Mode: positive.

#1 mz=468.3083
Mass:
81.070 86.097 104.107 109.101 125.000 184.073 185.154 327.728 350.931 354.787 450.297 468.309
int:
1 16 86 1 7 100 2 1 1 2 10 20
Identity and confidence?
lysophosphatidylcholine; LPC 14:0; C22H46NO7P; [M+H]+. It comes off at 9.7 min.
Peak formulas, by exact mass: 86.097: C5H12N+; 104.107: C5H14NO+; 125.000: C2H6O4P+; 184.073: C5H15NO4P+; 450.297: C22H45NO6P+ (H2O lost); 468.309: precursor

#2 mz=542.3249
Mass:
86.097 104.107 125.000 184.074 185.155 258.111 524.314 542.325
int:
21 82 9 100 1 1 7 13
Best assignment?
LPC 20:5, C28H48NO7P, [M+H]+; lysophosphatidylcholine by its class-specific fragments. It comes off at 9.7 min.
Peak formulas, by exact mass: 86.097: C5H12N+; 104.107: C5H14NO+; 125.000: C2H6O4P+; 184.074: C5H15NO4P+; 524.314: C28H47NO6P+ (H2O lost); 542.325: precursor

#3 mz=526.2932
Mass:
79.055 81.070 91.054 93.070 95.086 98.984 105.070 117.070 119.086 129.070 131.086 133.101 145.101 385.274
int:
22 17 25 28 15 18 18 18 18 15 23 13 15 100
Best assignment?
Fragments are those of a lysophosphatidylethanolamine. Mass fits LPE 22:6, C27H44NO7P, as [M+H]+. Double-bond position and branching are not determined. It comes off at 10.0 min.
Peak formulas, by exact mass: 79.055: C6H7+; 81.070: C6H9+; 91.054: C7H7+; 93.070: C7H9+; 95.086: C7H11+; 98.984: H4O4P+; 105.070: C8H9+; 117.070: C9H9+; 119.086: C9H11+; 129.070: C10H9+; 131.086: C10H11+; 133.101: C10H13+; 145.101: C11H13+; 385.274: C25H37O3+ (C2H8NO4P lost)

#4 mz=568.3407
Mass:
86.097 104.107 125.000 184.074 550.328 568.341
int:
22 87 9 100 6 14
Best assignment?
lysophosphatidylcholine; LPC 22:6; C30H50NO7P; [M+H]+. It comes off at 10.0 min.
Peak formulas, by exact mass: 86.097: C5H12N+; 104.107: C5H14NO+; 125.000: C2H6O4P+; 184.074: C5H15NO4P+; 550.328: C30H49NO6P+ (H2O lost); 568.341: precursor

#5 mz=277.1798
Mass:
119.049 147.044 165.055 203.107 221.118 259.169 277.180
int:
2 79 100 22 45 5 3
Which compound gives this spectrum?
Ion formula C17H25O3+; adduct and structure open. Likely class: Cinnamic acids and derivatives. Confidence 1.00. It comes off at 10.0 min.
Peak formulas, by exact mass: 147.044: C9H7O2+ (C8H18O lost); 165.055: C9H9O3+ (C8H16 lost); 203.107: C13H15O2+ (C4H10O lost); 221.118: C13H17O3+ (C4H8 lost); 259.169: C17H23O2+ (H2O lost); 277.180: precursor

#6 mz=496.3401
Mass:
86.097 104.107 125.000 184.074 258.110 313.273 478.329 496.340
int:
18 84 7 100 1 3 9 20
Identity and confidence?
[M+H]+ of LPC 16:0, C24H50NO7P (rule-based lipid annotation). It comes off at 10.2 min.
Peak formulas, by exact mass: 86.097: C5H12N+; 104.107: C5H14NO+; 125.000: C2H6O4P+; 184.074: C5H15NO4P+; 478.329: C24H49NO6P+ (H2O lost); 496.340: precursor

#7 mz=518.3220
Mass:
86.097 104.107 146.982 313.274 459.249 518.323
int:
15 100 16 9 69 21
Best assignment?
Lipid LPC 16:0 (C24H50NO7P, [M+Na]+), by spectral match. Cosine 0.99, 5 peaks. It comes off at 10.2 min.
Peak formulas, by exact mass: 86.097: C5H12N+; 104.107: C5H14NO+; 146.982: C2H5NaO4P+; 313.274: C19H37O3+; 459.249: C21H41NaO7P+ (C3H9N lost); 518.323: precursor

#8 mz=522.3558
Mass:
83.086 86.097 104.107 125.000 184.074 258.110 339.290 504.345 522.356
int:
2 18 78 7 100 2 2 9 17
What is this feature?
[M+H]+ of LPC 18:1, C26H52NO7P (rule-based lipid annotation). Double-bond position and branching are not determined. It comes off at 10.3 min.
Peak formulas, by exact mass: 86.097: C5H12N+; 104.107: C5H14NO+; 125.000: C2H6O4P+; 184.074: C5H15NO4P+; 504.345: C26H51NO6P+ (H2O lost); 522.356: precursor

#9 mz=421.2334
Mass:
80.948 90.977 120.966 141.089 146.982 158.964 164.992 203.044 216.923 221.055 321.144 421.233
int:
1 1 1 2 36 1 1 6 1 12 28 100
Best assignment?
C18H39NaO7P+; most likely C18H39O7P as [M+Na]+. No structure assigned. Likely class: Organic phosphoric acids and derivatives. Confidence 1.00. It comes off at 10.4 min.
Peak formulas, by exact mass: 141.089: C6H14NaO2+; 146.982: C2H5NaO4P+; 203.044: C6H13NaO4P+; 221.055: C6H15NaO5P+; 321.144: C12H27NaO6P+ (C6H12O lost); 421.233: precursor
Candidates for C18H39O7P [M+Na]+, with the chance of each: Tri(butoxyethyl)phosphate, CCCCOCCOP(=O)(OCCOCCCC)OCCOCCCC, p=17%; none of these, p=83%

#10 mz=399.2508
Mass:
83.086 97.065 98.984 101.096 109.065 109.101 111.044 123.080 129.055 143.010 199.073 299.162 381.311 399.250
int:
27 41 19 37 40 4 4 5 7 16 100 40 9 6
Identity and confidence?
Formula C18H39O7P, ion [M+H]+. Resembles Tri(butoxyethyl)phosphate (CCCCOCCOP(=O)(OCCOCCCC)OCCOCCCC) but not peak for peak; possibly an isomer. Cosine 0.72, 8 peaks. It comes off at 10.4 min.
Peak formulas, by exact mass: 83.086: C6H11+; 98.984: H4O4P+; 101.096: C6H13O+; 143.010: C2H8O5P+; 199.073: C6H16O5P+; 299.162: C12H28O6P+ (C6H12O lost); 399.250: precursor

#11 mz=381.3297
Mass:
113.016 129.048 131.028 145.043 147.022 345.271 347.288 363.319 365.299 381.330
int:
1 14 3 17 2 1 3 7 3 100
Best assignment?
Unknown. It comes off at 10.4 min.

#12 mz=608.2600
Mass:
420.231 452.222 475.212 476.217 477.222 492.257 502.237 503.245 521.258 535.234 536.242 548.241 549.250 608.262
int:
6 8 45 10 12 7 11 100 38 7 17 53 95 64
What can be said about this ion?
Not annotated. It comes off at 11.1 min.

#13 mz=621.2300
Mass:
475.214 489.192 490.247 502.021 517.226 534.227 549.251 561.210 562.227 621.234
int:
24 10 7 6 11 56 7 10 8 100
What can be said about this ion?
No confident match or formula. It comes off at 11.1 min.

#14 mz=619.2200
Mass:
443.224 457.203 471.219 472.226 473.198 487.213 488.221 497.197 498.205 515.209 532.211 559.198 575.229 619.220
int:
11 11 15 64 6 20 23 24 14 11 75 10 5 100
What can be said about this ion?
No annotation. It comes off at 11.2 min.

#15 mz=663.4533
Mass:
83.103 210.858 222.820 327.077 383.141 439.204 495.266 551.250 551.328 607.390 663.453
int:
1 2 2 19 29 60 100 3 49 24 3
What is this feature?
Putatively Tris(2,4-di-tert-butylphenyl)phosphate (C42H63O4P, [M+H]+): CC(C)(C)c1ccc(OP(=O)(Oc2ccc(C(C)(C)C)cc2C(C)(C)C)Oc2ccc(C(C)(C)C)cc2C(C)(C)C)c(C(C)(C)C)c1. (Organic phosphoric acids and derivatives). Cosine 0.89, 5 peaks. It comes off at 11.4 min.
Peak formulas, by exact mass: 383.141: C22H24O4P+; 439.204: C26H32O4P+; 495.266: C30H40O4P+ (C12H24 lost); 551.328: C34H48O4P+ (C8H16 lost); 607.390: C38H56O4P+ (C4H8 lost); 663.453: precursor

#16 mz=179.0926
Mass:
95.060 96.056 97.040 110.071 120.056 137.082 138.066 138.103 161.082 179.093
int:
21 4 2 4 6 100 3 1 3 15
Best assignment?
Ion formula C8H11N4O+; adduct and structure open. Confidence 1.00. It comes off at 11.5 min.
Peak formulas, by exact mass: 95.060: C5H7N2+ (C3H4N2O lost); 96.056: C4H6N3+ (C4H5NO lost); 120.056: C6H6N3+ (C2H5NO lost); 137.082: C6H9N4+ (C2H2O lost); 179.093: precursor

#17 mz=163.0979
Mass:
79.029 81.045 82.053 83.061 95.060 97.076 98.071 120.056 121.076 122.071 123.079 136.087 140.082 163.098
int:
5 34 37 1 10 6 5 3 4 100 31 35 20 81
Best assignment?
Ion formula C8H11N4+; adduct and structure open. Confidence 1.00. It comes off at 11.9 min.
Peak formulas, by exact mass: 79.029: C4H3N2+ (C4H8N2 lost); 81.045: C4H5N2+ (C4H6N2 lost); 95.060: C5H7N2+ (C3H4N2 lost); 97.076: C5H9N2+ (C3H2N2 lost); 98.071: C4H8N3+ (C4H3N lost); 121.076: C7H9N2+ (CH2N2 lost); 122.071: C6H8N3+ (C2H3N lost); 123.079: C6H9N3+•; 136.087: C7H10N3+ (HCN lost); 163.098: precursor

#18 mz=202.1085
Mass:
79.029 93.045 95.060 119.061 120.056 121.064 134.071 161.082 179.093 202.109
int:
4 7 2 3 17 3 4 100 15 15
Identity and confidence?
Ion formula C10H12N5+; adduct and structure open. Confidence 1.00. It comes off at 12.2 min.
Peak formulas, by exact mass: 79.029: C4H3N2+ (C6H9N3 lost); 93.045: C5H5N2+ (C5H7N3 lost); 120.056: C6H6N3+ (C4H6N2 lost); 161.082: C8H9N4+ (C2H3N lost); 202.109: precursor

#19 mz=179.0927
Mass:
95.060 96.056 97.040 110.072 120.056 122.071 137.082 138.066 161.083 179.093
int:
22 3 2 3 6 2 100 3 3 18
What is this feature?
Ion formula C8H11N4O+; adduct and structure open. Confidence 1.00. It comes off at 12.2 min.
Peak formulas, by exact mass: 95.060: C5H7N2+ (C3H4N2O lost); 120.056: C6H6N3+ (C2H5NO lost); 137.082: C6H9N4+ (C2H2O lost); 179.093: precursor

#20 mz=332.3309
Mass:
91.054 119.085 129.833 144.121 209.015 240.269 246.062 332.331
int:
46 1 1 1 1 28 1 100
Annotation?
Benzyl-dimethyl-tetradecylammonium, CCCCCCCCCCCCCC[N+](C)(C)Cc1ccccc1 or a close isomer (C23H42N, [M]+). Likely class: Benzene and substituted derivatives. Confidence 0.98. It comes off at 12.6 min.
Peak formulas, by exact mass: 91.054: C7H7+; 240.269: C16H34N+ (C7H8 lost); 332.331: precursor
Candidates for C23H42N [M]+, with the chance of each: Benzyl-dimethyl-tetradecylammonium, CCCCCCCCCCCCCC[N+](C)(C)Cc1ccccc1, p=98%; none of these, p=2%

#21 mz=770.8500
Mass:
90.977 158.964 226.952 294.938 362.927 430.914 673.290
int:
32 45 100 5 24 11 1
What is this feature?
Not annotated. It comes off at 13.1 min.

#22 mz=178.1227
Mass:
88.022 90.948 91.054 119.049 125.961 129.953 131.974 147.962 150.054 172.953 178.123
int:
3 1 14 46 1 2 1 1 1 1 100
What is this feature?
Ion formula C11H16NO+; adduct and structure open. Confidence 1.00. It comes off at 14.6 min.
Peak formulas, by exact mass: 91.054: C7H7+ (C4H9NO lost); 119.049: C8H7O+ (C3H9N lost); 178.123: precursor
Candidates for C11H16NO [M]+, with the chance of each: trimethyl(phenacyl)azanium, C[N+](C)(C)CC(=O)c1ccccc1, p=51%; none of these, p=49%

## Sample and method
Source given for the study: environmental samples
MS platform: Q Exactive
Material: seawater dissolved organic matter
Method: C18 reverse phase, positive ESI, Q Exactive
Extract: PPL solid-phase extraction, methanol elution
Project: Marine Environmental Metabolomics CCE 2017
